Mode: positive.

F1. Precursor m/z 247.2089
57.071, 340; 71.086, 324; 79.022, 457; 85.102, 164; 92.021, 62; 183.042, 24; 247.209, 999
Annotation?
Likely formula C14H30OS ([M+H]+, ion C14H31OS+). Confidence 0.97. tR 232 s.
Peaks:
- 247.209 = C14H31OS+ (precursor)
- 85.102 = C6H13+ (C8H18OS lost)
- 79.022 = C2H7OS+ (C12H24 lost)
- 71.086 = C5H11+ (C9H20OS lost)
- 57.071 = C4H9+ (C10H22OS lost)
Structure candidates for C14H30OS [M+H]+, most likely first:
- 1-ethylsulfinyldodecane, CCCCCCCCCCCCS(=O)CC 0.47
- something else 0.53

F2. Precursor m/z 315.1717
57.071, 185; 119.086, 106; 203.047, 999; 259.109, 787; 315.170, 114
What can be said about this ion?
Likely formula C16H27O4P ([M+H]+, ion C16H28O4P+). Confidence 0.99. tR 181 s.
Peaks:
- 315.170 = C16H28O4P+ (precursor)
- 259.109 = C12H20O4P+ (C4H8 lost)
- 203.047 = C8H12O4P+ (C8H16 lost)
- 119.086 = C9H11+ (C7H17O4P lost)
- 57.071 = C4H9+
Structure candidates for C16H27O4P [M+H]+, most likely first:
- COP(=O)(OC)Oc1ccc(C(C)(C)C)cc1C(C)(C)C (in silico) 0.19
- something else 0.81

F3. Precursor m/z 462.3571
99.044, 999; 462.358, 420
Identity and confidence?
Tentative composition C28H48NO4+. Confidence 0.86. tR 208 s.
Peaks:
- 462.358 = C28H48NO4+ (precursor)
- 99.044 = C5H7O2+

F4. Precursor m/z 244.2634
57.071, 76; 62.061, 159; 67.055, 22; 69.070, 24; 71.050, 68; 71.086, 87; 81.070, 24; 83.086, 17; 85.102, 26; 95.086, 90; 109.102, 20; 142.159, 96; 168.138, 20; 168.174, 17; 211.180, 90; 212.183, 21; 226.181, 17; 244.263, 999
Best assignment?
The ion is C15H34NO+. Confidence 0.94. tR 153 s.
Peaks:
- 244.263 = C15H34NO+ (precursor)
- 142.159 = C9H20N+ (C6H14O lost)
- 109.102 = C8H13+ (C7H21NO lost)
- 95.086 = C7H11+ (C8H23NO lost)
- 85.102 = C6H13+ (C9H21NO lost)
- 83.086 = C6H11+ (C9H23NO lost)
- 81.070 = C6H9+ (C9H25NO lost)
- 71.086 = C5H11+ (C10H23NO lost)
- 71.050 = C4H7O+ (C11H27N lost)
- 69.070 = C5H9+ (C10H25NO lost)
- 67.055 = C5H7+ (C10H27NO lost)
- 62.061 = C2H8NO+ (C13H26 lost)
- 57.071 = C4H9+ (C11H25NO lost)

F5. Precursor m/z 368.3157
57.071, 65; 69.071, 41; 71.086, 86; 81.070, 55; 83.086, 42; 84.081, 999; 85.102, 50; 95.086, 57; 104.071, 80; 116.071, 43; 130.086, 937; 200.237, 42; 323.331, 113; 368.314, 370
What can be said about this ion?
Level 3: related to the [M+H]+ ion of Leu-C16:0, CCCCCCCCCCCCCCCC(=O)NC(CC(C)C)C(=O)O, with -H2 (-2.0157 Da). That gives C22H41NO3 ([M+H]+). The scaffold is a hypothesis. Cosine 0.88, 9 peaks. tR 345 s.
Peaks:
- 368.314 = C22H42NO3+ (precursor)
- 130.086 = C6H12NO2+
- 95.086 = C7H11+
- 85.102 = C6H13+
- 84.081 = C5H10N+
- 83.086 = C6H11+
- 81.070 = C6H9+
- 71.086 = C5H11+
- 69.071 = C5H9+
- 57.071 = C4H9+

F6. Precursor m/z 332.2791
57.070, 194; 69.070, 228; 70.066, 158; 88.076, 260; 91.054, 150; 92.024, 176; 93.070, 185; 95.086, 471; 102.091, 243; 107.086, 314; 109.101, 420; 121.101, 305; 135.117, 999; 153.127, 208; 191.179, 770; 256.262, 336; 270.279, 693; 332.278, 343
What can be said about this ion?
The ion is C18H38NO4+. Confidence 0.96. tR 152 s.
Peaks:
- 332.278 = C18H38NO4+ (precursor)
- 135.117 = C10H15+ (C8H23NO4 lost)
- 121.101 = C9H13+
- 109.101 = C8H13+
- 107.086 = C8H11+
- 95.086 = C7H11+
- 93.070 = C7H9+
- 91.054 = C7H7+
- 69.070 = C5H9+
- 57.070 = C4H9+

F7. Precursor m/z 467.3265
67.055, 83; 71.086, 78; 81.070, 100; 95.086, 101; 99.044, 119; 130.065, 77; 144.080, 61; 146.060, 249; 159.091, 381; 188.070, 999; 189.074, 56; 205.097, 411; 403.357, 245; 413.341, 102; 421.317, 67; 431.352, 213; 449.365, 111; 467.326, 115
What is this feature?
Likely formula C29H42N2O3 ([M+H]+, ion C29H43N2O3+). Confidence 0.93. tR 268 s.
Peaks:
- 467.326 = C29H43N2O3+ (precursor)
- 205.097 = C11H13N2O2+
- 188.070 = C11H10NO2+
- 159.091 = C10H11N2+
- 146.060 = C9H8NO+
- 144.080 = C10H10N+
- 130.065 = C9H8N+
- 99.044 = C5H7O2+
- 95.086 = C7H11+
- 81.070 = C6H9+
- 71.086 = C5H11+
- 67.055 = C5H7+

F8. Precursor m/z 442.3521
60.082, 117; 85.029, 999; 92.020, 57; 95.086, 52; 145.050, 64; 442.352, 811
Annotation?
Fragments are those of a acylcarnitine. Mass fits CAR 18:1;O, C25H47NO5, as [M+H]+. tR 194 s.
Peaks:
- 442.352 = C25H48NO5+ (precursor)
- 145.050 = C6H9O4+
- 95.086 = C7H11+
- 85.029 = C4H5O2+
- 60.082 = C3H10N+

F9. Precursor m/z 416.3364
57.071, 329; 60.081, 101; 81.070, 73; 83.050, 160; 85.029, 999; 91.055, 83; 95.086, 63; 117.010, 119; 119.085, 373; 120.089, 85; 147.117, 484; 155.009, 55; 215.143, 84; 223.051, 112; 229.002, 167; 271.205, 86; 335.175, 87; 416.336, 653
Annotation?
Lipid: CAR 16:0;O (C23H45NO5, [M+H]+). tR 185 s.
Peaks:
- 416.336 = C23H46NO5+ (precursor)
- 215.143 = C15H19O+
- 147.117 = C11H15+
- 119.085 = C9H11+
- 95.086 = C7H11+
- 91.055 = C7H7+
- 85.029 = C4H5O2+
- 83.050 = C5H7O+
- 81.070 = C6H9+
- 60.081 = C3H10N+
- 57.071 = C4H9+

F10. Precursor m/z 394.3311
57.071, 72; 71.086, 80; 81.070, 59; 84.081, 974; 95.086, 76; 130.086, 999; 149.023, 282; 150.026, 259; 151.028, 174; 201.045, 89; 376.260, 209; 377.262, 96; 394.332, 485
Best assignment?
The ion is C24H44NO3+. Confidence 0.99. tR 364 s.
Peaks:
- 394.332 = C24H44NO3+ (precursor)
- 130.086 = C6H12NO2+
- 95.086 = C7H11+
- 84.081 = C5H10N+
- 81.070 = C6H9+
- 71.086 = C5H11+
- 57.071 = C4H9+

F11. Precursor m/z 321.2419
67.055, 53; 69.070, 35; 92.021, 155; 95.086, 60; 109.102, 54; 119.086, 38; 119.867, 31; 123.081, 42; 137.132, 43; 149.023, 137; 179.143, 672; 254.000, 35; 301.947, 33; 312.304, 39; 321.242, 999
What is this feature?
The ion is C20H33O3+. Confidence 0.90. tR 257 s.
Peaks:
- 321.242 = C20H33O3+ (precursor)
- 179.143 = C12H19O+ (C8H14O2 lost)
- 137.132 = C10H17+ (C10H16O3 lost)
- 123.081 = C8H11O+ (C12H22O2 lost)
- 119.086 = C9H11+
- 109.102 = C8H13+
- 95.086 = C7H11+
- 69.070 = C5H9+
- 67.055 = C5H7+

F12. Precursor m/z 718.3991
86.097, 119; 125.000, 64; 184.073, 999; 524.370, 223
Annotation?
No confident match or formula. tR 285 s.

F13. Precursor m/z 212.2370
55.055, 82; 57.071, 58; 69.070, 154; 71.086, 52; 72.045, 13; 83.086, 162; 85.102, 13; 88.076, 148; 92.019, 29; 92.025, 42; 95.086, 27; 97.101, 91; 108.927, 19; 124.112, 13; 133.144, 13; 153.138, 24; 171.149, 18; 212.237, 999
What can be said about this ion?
The ion is C14H30N+. Confidence 1.00. tR 259 s.
Peaks:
- 212.237 = C14H30N+ (precursor)
- 97.101 = C7H13+ (C7H17N lost)
- 95.086 = C7H11+ (C7H19N lost)
- 85.102 = C6H13+ (C8H17N lost)
- 83.086 = C6H11+ (C8H19N lost)
- 71.086 = C5H11+ (C9H19N lost)
- 69.070 = C5H9+ (C9H21N lost)
- 57.071 = C4H9+ (C10H21N lost)
- 55.055 = C4H7+ (C10H23N lost)

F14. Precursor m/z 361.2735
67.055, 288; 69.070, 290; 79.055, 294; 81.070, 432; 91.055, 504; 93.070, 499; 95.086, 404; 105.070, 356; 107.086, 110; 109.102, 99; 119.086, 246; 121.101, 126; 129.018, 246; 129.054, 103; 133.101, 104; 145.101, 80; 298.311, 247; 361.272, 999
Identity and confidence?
C23H36O3, [M+H]+: *OCC1CO1 with * = one 20:4 acyl chain or an isomer (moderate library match). Double-bond position and branching are not determined. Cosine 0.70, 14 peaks. tR 193 s.
Peaks:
- 361.272 = C23H37O3+ (precursor)
- 145.101 = C11H13+
- 133.101 = C10H13+
- 129.054 = C6H9O3+
- 121.101 = C9H13+
- 119.086 = C9H11+
- 109.102 = C8H13+
- 107.086 = C8H11+
- 105.070 = C8H9+
- 95.086 = C7H11+
- 93.070 = C7H9+
- 91.055 = C7H7+
- 81.070 = C6H9+
- 79.055 = C6H7+

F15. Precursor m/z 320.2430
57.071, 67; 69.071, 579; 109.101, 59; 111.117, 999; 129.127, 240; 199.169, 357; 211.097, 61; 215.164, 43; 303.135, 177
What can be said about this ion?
Likely formula C16H30O5 ([M+NH4]+, ion C16H34NO5+). Confidence 0.91. tR 156 s.
Peaks:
- 215.164 = C12H23O3+ (C4H11NO2 lost)
- 199.169 = C12H23O2+ (C4H11NO3 lost)
- 129.127 = C8H17O+ (C8H17NO4 lost)
- 111.117 = C8H15+
- 109.101 = C8H13+
- 69.071 = C5H9+
- 57.071 = C4H9+

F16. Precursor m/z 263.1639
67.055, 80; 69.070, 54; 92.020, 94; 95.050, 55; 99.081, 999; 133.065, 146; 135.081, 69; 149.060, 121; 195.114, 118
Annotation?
Likely formula C16H22O3 ([M+H]+, ion C16H23O3+). Confidence 0.91. tR 151 s.
Peaks:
- 149.060 = C9H9O2+ (C7H14O lost)
- 135.081 = C9H11O+ (C7H12O2 lost)
- 133.065 = C9H9O+ (C7H14O2 lost)
- 99.081 = C6H11O+ (C10H12O2 lost)
- 95.050 = C6H7O+ (C10H16O2 lost)
- 69.070 = C5H9+ (C11H14O3 lost)
- 67.055 = C5H7+ (C11H16O3 lost)

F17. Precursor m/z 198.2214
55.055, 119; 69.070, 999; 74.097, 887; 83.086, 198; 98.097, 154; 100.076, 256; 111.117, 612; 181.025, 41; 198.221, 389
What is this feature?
The ion is C13H28N+. Confidence 1.00. tR 228 s.
Peaks:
- 198.221 = C13H28N+ (precursor)
- 111.117 = C8H15+ (C5H13N lost)
- 98.097 = C6H12N+ (C7H16 lost)
- 83.086 = C6H11+ (C7H17N lost)
- 74.097 = C4H12N+ (C9H16 lost)
- 69.070 = C5H9+ (C8H19N lost)
- 55.055 = C4H7+ (C9H21N lost)

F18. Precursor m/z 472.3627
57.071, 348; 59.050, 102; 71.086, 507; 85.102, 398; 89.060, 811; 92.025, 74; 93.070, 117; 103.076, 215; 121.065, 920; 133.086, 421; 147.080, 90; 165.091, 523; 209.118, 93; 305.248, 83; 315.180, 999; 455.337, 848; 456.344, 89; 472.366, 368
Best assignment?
Likely formula C26H46O6 ([M+NH4]+, ion C26H50NO6+). Confidence 0.97. tR 242 s.
Peaks:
- 472.366 = C26H50NO6+ (precursor)
- 455.337 = C26H47O6+ (NH3 lost)
- 315.180 = C16H27O6+ (C10H23N lost)
- 209.118 = C12H17O3+
- 165.091 = C10H13O2+
- 147.080 = C10H11O+
- 121.065 = C8H9O+
- 103.076 = C5H11O2+
- 93.070 = C7H9+
- 85.102 = C6H13+
- 71.086 = C5H11+
- 59.050 = C3H7O+
- 57.071 = C4H9+
Structure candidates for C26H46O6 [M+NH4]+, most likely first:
- CCCCCCCC(C)(C)c1ccc(OCCOCCOCCOCCOCCO)cc1 (in silico) 0.07
- CCCCCCCCCCc1ccc(OCCOCCOCCOCCOCCO)cc1 (in silico) 0.06
- something else 0.87

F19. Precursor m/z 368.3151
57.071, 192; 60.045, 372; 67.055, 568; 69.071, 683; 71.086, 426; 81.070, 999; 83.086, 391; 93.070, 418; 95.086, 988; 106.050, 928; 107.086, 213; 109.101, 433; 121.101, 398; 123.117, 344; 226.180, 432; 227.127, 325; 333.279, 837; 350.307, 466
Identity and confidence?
The ion is C22H42NO3+. May be an in-source fragment. Confidence 0.99. tR 208 s.
Peaks:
- 350.307 = C22H40NO2+ (H2O lost)
- 333.279 = C22H37O2+ (H2O + NH3 lost)
- 226.180 = C13H24NO2+ (C9H18O lost)
- 123.117 = C9H15+
- 121.101 = C9H13+
- 109.101 = C8H13+
- 107.086 = C8H11+
- 106.050 = C3H8NO3+
- 95.086 = C7H11+
- 93.070 = C7H9+
- 83.086 = C6H11+
- 81.070 = C6H9+
- 71.086 = C5H11+
- 69.071 = C5H9+
- 67.055 = C5H7+
- 60.045 = C2H6NO+
- 57.071 = C4H9+

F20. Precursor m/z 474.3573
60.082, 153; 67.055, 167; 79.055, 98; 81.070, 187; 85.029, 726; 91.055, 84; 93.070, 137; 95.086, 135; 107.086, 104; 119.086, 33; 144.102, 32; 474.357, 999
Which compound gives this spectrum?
The ion is C29H48NO4+. Likely class: Fatty Acyls. Confidence 1.00. tR 194 s.
Peaks:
- 474.357 = C29H48NO4+ (precursor)
- 144.102 = C7H14NO2+
- 119.086 = C9H11+
- 107.086 = C8H11+
- 95.086 = C7H11+
- 93.070 = C7H9+
- 91.055 = C7H7+
- 85.029 = C4H5O2+
- 81.070 = C6H9+
- 79.055 = C6H7+
- 67.055 = C5H7+
- 60.082 = C3H10N+

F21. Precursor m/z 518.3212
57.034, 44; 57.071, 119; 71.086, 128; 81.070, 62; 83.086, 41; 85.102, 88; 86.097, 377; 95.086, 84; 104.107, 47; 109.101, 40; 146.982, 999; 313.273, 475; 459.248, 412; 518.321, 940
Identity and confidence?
The ion is C24H50NNaO7P+. Confidence 1.00. tR 216 s.
Peaks:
- 518.321 = C24H50NNaO7P+ (precursor)
- 459.248 = C21H41NaO7P+ (C3H9N lost)
- 146.982 = C2H5NaO4P+
- 109.101 = C8H13+
- 104.107 = C5H14NO+
- 95.086 = C7H11+
- 86.097 = C5H12N+
- 85.102 = C6H13+
- 83.086 = C6H11+
- 81.070 = C6H9+
- 71.086 = C5H11+
- 57.071 = C4H9+
- 57.034 = C3H5O+

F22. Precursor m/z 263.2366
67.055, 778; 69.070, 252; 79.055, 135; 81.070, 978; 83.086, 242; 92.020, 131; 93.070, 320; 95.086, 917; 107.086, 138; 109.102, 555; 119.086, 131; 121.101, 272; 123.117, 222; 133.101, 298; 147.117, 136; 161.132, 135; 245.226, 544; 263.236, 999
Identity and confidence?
[M+H]+ of 2,4,6-Tri-tert-butylphenol (C18H30O); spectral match. CC(C)(C)c1cc(C(C)(C)C)c(O)c(C(C)(C)C)c1. tR 279 s.
Peaks:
- 263.236 = C18H31O+ (precursor)
- 161.132 = C12H17+ (C6H14O lost)
- 147.117 = C11H15+ (C7H16O lost)
- 133.101 = C10H13+ (C8H18O lost)
- 123.117 = C9H15+ (C9H16O lost)
- 121.101 = C9H13+ (C9H18O lost)
- 119.086 = C9H11+ (C9H20O lost)
- 109.102 = C8H13+ (C10H18O lost)
- 107.086 = C8H11+ (C10H20O lost)
- 95.086 = C7H11+ (C11H20O lost)
- 93.070 = C7H9+ (C11H22O lost)
- 83.086 = C6H11+ (C12H20O lost)
- 81.070 = C6H9+ (C12H22O lost)
- 79.055 = C6H7+ (C12H24O lost)
- 69.070 = C5H9+ (C13H22O lost)
- 67.055 = C5H7+ (C13H24O lost)

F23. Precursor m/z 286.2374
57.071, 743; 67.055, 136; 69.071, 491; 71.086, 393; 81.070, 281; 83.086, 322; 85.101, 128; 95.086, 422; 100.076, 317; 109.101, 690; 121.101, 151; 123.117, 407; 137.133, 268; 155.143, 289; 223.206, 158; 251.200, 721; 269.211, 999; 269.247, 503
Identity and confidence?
The ion is C16H32NO3+. Confidence 0.99. tR 171 s.
Peaks:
- 269.211 = C16H29O3+ (NH3 lost)
- 251.200 = C16H27O2+ (H2O + NH3 lost)
- 223.206 = C15H27O+ (CH5NO2 lost)
- 155.143 = C10H19O+ (C6H13NO2 lost)
- 137.133 = C10H17+ (C6H15NO3 lost)
- 123.117 = C9H15+ (C7H17NO3 lost)
- 121.101 = C9H13+ (C7H19NO3 lost)
- 109.101 = C8H13+ (C8H19NO3 lost)
- 95.086 = C7H11+ (C9H21NO3 lost)
- 85.101 = C6H13+
- 83.086 = C6H11+
- 81.070 = C6H9+
- 71.086 = C5H11+
- 69.071 = C5H9+
- 67.055 = C5H7+
- 57.071 = C4H9+

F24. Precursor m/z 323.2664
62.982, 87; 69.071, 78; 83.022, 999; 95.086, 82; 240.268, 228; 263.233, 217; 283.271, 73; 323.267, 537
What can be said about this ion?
Not annotated. tR 325 s.

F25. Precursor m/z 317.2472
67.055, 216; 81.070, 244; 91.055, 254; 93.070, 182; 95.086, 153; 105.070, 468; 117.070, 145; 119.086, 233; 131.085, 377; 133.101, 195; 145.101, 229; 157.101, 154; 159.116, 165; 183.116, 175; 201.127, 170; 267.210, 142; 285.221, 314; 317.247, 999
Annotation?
The ion is C21H33O2+. Confidence 1.00. tR 231 s.
Peaks:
- 317.247 = C21H33O2+ (precursor)
- 159.116 = C12H15+ (C9H18O2 lost)
- 157.101 = C12H13+ (C9H20O2 lost)
- 145.101 = C11H13+ (C10H20O2 lost)
- 133.101 = C10H13+ (C11H20O2 lost)
- 131.085 = C10H11+ (C11H22O2 lost)
- 119.086 = C9H11+ (C12H22O2 lost)
- 117.070 = C9H9+
- 105.070 = C8H9+
- 95.086 = C7H11+
- 93.070 = C7H9+
- 91.055 = C7H7+
- 81.070 = C6H9+
- 67.055 = C5H7+

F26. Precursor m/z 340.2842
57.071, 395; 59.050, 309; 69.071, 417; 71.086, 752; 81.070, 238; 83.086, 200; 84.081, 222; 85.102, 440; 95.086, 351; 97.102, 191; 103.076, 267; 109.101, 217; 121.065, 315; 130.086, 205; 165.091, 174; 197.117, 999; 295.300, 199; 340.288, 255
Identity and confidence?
The ion is C20H38NO3+. Confidence 1.00. tR 275 s.
Peaks:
- 340.288 = C20H38NO3+ (precursor)
- 197.117 = C11H17O3+ (C9H21N lost)
- 165.091 = C10H13O2+ (C10H25NO lost)
- 121.065 = C8H9O+
- 109.101 = C8H13+
- 103.076 = C5H11O2+
- 97.102 = C7H13+
- 95.086 = C7H11+
- 85.102 = C6H13+
- 83.086 = C6H11+
- 81.070 = C6H9+
- 71.086 = C5H11+
- 69.071 = C5H9+
- 59.050 = C3H7O+
- 57.071 = C4H9+

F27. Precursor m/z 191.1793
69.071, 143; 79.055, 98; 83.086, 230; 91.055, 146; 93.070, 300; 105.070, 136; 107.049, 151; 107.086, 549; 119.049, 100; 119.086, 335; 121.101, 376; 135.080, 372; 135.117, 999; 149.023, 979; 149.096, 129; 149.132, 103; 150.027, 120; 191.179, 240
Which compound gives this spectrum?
The ion is C14H23+. Confidence 1.00. tR 149 s.
Peaks:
- 191.179 = C14H23+ (precursor)
- 149.132 = C11H17+ (C3H6 lost)
- 135.117 = C10H15+ (C4H8 lost)
- 121.101 = C9H13+ (C5H10 lost)
- 119.086 = C9H11+ (C5H12 lost)
- 107.086 = C8H11+ (C6H12 lost)
- 105.070 = C8H9+ (C6H14 lost)
- 93.070 = C7H9+ (C7H14 lost)
- 91.055 = C7H7+ (C7H16 lost)
- 83.086 = C6H11+ (C8H12 lost)
- 79.055 = C6H7+ (C8H16 lost)
- 69.071 = C5H9+ (C9H14 lost)

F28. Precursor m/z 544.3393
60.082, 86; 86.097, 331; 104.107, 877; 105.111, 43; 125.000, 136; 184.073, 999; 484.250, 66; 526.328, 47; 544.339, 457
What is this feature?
The ion is C28H51NO7P+. Confidence 1.00. tR 197 s.
Peaks:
- 544.339 = C28H51NO7P+ (precursor)
- 184.073 = C5H15NO4P+
- 125.000 = C2H6O4P+
- 104.107 = C5H14NO+
- 86.097 = C5H12N+
- 60.082 = C3H10N+

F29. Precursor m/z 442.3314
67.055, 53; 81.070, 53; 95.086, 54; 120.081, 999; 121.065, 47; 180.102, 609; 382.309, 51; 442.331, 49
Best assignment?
Likely formula C28H43NO3 ([M+H]+, ion C28H44NO3+). Confidence 0.91. tR 336 s.
Peaks:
- 442.331 = C28H44NO3+ (precursor)
- 180.102 = C10H14NO2+
- 121.065 = C8H9O+
- 120.081 = C8H10N+
- 95.086 = C7H11+
- 81.070 = C6H9+
- 67.055 = C5H7+
Structure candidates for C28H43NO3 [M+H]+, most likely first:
- CCCCCCCCCCCCCC=CC=CC(=O)NC(Cc1ccccc1)C(=O)OC (in silico) 0.12
- something else 0.88

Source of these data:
Organism: Homo sapiens
Acquired on: Q-Exactive MS
Study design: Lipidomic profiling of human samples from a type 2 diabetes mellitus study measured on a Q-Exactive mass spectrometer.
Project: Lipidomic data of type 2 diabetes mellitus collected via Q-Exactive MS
